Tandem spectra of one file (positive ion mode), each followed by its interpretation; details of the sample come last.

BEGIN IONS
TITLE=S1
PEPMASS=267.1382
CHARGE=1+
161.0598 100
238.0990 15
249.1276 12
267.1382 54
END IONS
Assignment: Fragment formulas: 249.1276 C18H17O+, 161.0598 C10H9O2+. Composition C18H19O2+; not identified further. Confidence 0.99. Elutes at 10.5 min.

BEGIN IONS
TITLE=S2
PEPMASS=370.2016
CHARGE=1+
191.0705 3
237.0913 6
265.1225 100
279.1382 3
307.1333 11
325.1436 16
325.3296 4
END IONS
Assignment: Fragment formulas: 325.1436 C20H21O4+, 307.1333 C20H19O3+, 265.1225 C18H17O2+, 237.0913 C16H13O2+. Composition C22H28NO4+; not identified further. Confidence 0.99. Elutes at 10.5 min.

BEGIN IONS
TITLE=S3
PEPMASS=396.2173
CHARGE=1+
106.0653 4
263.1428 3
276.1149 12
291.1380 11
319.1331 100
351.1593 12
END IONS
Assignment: Assigned ions: 351.1593 C22H23O4+, 319.1331 C21H19O3+, 291.1380 C20H19O2+. Composition C24H30NO4+; not identified further. Confidence 0.96. Elutes at 10.5 min.

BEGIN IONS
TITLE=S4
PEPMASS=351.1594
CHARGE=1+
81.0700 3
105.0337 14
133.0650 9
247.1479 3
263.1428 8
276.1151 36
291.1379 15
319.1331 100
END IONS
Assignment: Main product ions: 319.1331 C21H19O3+, 291.1379 C20H19O2+, 105.0337 C7H5O+. Best ion formula, uncertain: C22H23O4+. Confidence 0.81. Elutes at 10.5 min.

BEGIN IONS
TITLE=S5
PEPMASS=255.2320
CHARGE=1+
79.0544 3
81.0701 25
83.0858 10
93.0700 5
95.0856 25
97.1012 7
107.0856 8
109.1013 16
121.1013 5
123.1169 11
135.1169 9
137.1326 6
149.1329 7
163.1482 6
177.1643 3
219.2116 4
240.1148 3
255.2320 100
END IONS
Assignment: Fragments: 109.1013 C8H13+, 95.0856 C7H11+, 81.0701 C6H9+. Composition C16H31O2+; not identified further. Confidence 1.00. Elutes at 10.6 min.

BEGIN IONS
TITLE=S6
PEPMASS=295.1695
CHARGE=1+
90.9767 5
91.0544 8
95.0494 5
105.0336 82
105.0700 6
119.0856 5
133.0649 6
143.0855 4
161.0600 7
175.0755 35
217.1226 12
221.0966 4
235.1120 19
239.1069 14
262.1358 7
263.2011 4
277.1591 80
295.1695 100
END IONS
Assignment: Peaks explained: 277.1591 C20H21O+, 175.0755 C11H11O2+, 105.0336 C7H5O+. C20H23O2+; most likely C20H22O2 as [M+H]+. No structure assigned. Confidence 0.98. Elutes at 10.6 min.

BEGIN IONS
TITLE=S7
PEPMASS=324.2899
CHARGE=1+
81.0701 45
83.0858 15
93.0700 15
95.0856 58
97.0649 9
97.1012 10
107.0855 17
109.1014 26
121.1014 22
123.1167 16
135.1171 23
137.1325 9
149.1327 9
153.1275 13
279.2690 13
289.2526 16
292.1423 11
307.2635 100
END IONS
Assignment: Peaks explained: 307.2635 C20H35O2+, 109.1014 C8H13+, 95.0856 C7H11+, 81.0701 C6H9+. Composition C20H38NO2+; not identified further. Confidence 1.00. Elutes at 10.7 min.

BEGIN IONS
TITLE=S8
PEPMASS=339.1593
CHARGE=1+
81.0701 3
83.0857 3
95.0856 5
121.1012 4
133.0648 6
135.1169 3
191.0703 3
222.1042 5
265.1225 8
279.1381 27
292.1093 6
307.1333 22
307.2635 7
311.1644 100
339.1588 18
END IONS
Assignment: Fragment formulas: 311.1644 C20H23O3+, 307.1333 C20H19O3+, 279.1381 C19H19O2+. Composition C21H23O4+; not identified further. Confidence 1.00. Elutes at 10.8 min.

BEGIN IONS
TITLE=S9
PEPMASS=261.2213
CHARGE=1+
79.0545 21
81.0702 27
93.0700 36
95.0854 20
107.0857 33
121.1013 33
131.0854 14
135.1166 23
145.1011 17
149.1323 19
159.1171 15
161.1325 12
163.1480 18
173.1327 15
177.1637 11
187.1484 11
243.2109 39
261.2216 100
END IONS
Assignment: Main product ions: 243.2109 C18H27+, 121.1013 C9H13+, 107.0857 C8H11+, 93.0700 C7H9+. Composition C18H29O+; not identified further. Likely class: Fatty Acyls. Confidence 1.00. Elutes at 10.8 min.

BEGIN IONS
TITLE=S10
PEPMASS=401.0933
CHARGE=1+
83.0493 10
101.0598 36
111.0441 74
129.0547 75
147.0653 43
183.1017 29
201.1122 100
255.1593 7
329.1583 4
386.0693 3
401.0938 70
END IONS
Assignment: Peaks explained: 201.1122 C10H17O4+, 129.0547 C6H9O3+. Precursor ion composition C13H21O14+; no structure assigned. Elutes at 11.1 min.

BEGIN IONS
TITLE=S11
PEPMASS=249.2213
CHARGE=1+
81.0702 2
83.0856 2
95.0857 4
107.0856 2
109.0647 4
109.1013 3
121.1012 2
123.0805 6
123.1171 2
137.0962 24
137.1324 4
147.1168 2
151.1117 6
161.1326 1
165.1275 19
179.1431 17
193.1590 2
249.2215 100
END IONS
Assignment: Main product ions: 179.1431 C12H19O+, 165.1275 C11H17O+, 151.1117 C10H15O+, 137.0962 C9H13O+. Composition C17H29O+; not identified further. Confidence 1.00. Elutes at 11.1 min.

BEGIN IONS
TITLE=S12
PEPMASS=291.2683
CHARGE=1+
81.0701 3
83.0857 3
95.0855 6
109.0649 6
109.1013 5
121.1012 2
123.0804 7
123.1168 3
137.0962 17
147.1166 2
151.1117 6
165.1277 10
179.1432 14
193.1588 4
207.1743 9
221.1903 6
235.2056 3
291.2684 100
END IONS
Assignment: Composition C20H35O+; not identified further. Confidence 1.00. Elutes at 11.7 min.

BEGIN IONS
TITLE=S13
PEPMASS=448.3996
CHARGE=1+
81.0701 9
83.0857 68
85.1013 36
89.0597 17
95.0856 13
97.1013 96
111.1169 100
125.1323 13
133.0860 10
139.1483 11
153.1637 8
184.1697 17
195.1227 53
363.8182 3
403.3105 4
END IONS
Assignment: Fragments: 195.1227 C8H19O5+, 111.1169 C8H15+, 97.1013 C7H13+, 83.0857 C6H11+. Best ion formula, uncertain: C25H54NO5+. Confidence 0.73. Elutes at 11.7 min.

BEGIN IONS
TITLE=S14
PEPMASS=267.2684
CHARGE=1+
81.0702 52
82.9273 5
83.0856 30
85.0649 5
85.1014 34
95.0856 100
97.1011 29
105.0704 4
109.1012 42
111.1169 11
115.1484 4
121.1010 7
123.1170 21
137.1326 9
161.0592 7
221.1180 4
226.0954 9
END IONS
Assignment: Fragments: 109.1012 C8H13+, 95.0856 C7H11+, 81.0702 C6H9+. Composition C18H35O+; not identified further. Likely class: Fatty Acyls. Confidence 1.00. Elutes at 12.1 min.
Possible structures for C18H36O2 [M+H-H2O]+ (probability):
  stearic acid, CCCCCCCCCCCCCCCCCC(=O)O: 0.10
  other: 0.90

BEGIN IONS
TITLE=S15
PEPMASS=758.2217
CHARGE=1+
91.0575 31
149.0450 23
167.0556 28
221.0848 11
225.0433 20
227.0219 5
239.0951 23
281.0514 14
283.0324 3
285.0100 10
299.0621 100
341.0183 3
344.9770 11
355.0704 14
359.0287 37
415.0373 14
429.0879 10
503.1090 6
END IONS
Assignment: Unknown. Elutes at 12.3 min.

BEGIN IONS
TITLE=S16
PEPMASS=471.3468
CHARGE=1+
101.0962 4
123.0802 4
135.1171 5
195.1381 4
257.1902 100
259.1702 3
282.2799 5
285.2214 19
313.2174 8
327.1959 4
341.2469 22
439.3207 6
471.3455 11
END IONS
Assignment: Fragments: 439.3207 C29H43O3+, 341.2469 C23H33O2+, 313.2174 C21H29O2+, 285.2214 C20H29O+, 257.1902 C18H25O+, 135.1171 C10H15+. Composition C30H47O4+; not identified further. Confidence 1.00. Elutes at 12.3 min.

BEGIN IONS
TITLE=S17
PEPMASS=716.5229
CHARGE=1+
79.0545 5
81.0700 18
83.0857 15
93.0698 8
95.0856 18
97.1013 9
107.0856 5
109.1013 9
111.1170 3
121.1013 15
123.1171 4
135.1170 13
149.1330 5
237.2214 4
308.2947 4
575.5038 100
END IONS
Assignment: Fragments: 575.5038 C37H67O4+, 121.1013 C9H13+, 95.0856 C7H11+, 81.0700 C6H9+. Lipid: PE 34:2 (C39H74NO8P, [M+H]+). Elutes at 13.1 min.

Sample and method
Source given for the study: environmental samples
Acquired on: Q Exactive
Preparation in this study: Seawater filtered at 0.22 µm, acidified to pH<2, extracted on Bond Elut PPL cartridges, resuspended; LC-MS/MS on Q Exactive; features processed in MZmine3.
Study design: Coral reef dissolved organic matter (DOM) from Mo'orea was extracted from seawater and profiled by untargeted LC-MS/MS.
Material: seawater DOM (PPL extract)
Setting: coral reef, Mo'orea
Method: Q Exactive LC-MS/MS, PPL extract
Study: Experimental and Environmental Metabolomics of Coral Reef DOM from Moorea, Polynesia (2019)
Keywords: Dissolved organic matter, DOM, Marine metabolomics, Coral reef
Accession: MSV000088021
